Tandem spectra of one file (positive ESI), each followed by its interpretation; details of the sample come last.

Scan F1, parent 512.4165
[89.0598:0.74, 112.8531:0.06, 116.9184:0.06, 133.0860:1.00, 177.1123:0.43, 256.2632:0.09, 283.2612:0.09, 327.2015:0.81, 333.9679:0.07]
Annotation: Ion C26H58NO8+, likely [M+NH4]+ of C26H54O8; structure open. (p = 0.95).
Possible structures for C26H54O8 [M+NH4]+ (probability): Dodecylheptaglycol, CCCCCCCCCCCCOCCOCCOCCOCCOCCOCCOCCO 0.30; CCCCCCCCCCC(C)OCCOCCOCCOCCOCCOCCOCCO (in silico) 0.05; none of these 0.65
Peak formulas, by exact mass: 327.2015 = C14H31O8+; 256.2632 = C16H34NO+; 177.1123 = C8H17O4+; 133.0860 = C6H13O3+; 89.0598 = C4H9O2+

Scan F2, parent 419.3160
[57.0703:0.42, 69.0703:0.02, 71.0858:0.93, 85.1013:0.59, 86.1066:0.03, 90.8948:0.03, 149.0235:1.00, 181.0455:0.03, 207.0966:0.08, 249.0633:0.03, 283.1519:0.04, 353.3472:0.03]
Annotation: Level 4: C26H42O4 | [M+H]+.
Peak formulas, by exact mass: 149.0235 = C8H5O3+; 85.1013 = C6H13+; 71.0858 = C5H11+; 57.0703 = C4H9+

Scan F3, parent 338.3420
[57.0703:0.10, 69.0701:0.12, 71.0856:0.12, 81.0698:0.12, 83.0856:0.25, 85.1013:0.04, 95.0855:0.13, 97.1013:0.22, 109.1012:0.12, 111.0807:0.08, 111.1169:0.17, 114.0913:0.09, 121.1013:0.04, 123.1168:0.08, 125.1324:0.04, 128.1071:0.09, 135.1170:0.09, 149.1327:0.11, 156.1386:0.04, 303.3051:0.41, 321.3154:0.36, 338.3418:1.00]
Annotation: C22H43NO, seen as [M+H]+: FA 22:1 amide.
Peak formulas, by exact mass: 338.3418 = C22H44NO+ (precursor); 321.3154 = C22H41O+; 303.3051 = C22H39+; 156.1386 = C9H18NO+; 149.1327 = C11H17+; 135.1170 = C10H15+; 128.1071 = C7H14NO+; 125.1324 = C9H17+; 123.1168 = C9H15+; 121.1013 = C9H13+; 114.0913 = C6H12NO+; 111.1169 = C8H15+; 111.0807 = C7H11O+; 109.1012 = C8H13+; 97.1013 = C7H13+; 95.0855 = C7H11+; 85.1013 = C6H13+; 83.0856 = C6H11+; 81.0698 = C6H9+; 71.0856 = C5H11+; 69.0701 = C5H9+; 57.0703 = C4H9+

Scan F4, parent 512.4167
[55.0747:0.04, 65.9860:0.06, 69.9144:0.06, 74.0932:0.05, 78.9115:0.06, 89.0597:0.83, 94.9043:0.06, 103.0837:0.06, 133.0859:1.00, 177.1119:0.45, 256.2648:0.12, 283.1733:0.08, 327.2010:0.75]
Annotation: Ion C26H58NO8+, likely [M+NH4]+ of C26H54O8; structure open. (p = 0.94).
Possible structures for C26H54O8 [M+NH4]+ (probability): Dodecylheptaglycol, CCCCCCCCCCCCOCCOCCOCCOCCOCCOCCOCCO 0.30; CCCCCCCCCCC(C)OCCOCCOCCOCCOCCOCCOCCO (in silico) 0.05; none of these 0.65
Peak formulas, by exact mass: 327.2010 = C14H31O8+; 177.1119 = C8H17O4+; 133.0859 = C6H13O3+; 89.0597 = C4H9O2+

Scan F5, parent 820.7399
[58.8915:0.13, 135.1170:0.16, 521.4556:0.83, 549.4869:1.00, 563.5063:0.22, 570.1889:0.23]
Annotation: Ion C51H98NO6+, likely [M+NH4]+ of C51H94O6; structure open. (p = 0.98).
Peak formulas, by exact mass: 549.4869 = C35H65O4+; 521.4556 = C33H61O4+; 135.1170 = C10H15+

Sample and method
Organism or sample type: Homo sapiens
Acquired on: Thermo Q Exactive Orbitrap
Material: LNCaP AI cells
Extract: butanol-methanol (1:1)
Method: positive polarity, reversed-phase C18
This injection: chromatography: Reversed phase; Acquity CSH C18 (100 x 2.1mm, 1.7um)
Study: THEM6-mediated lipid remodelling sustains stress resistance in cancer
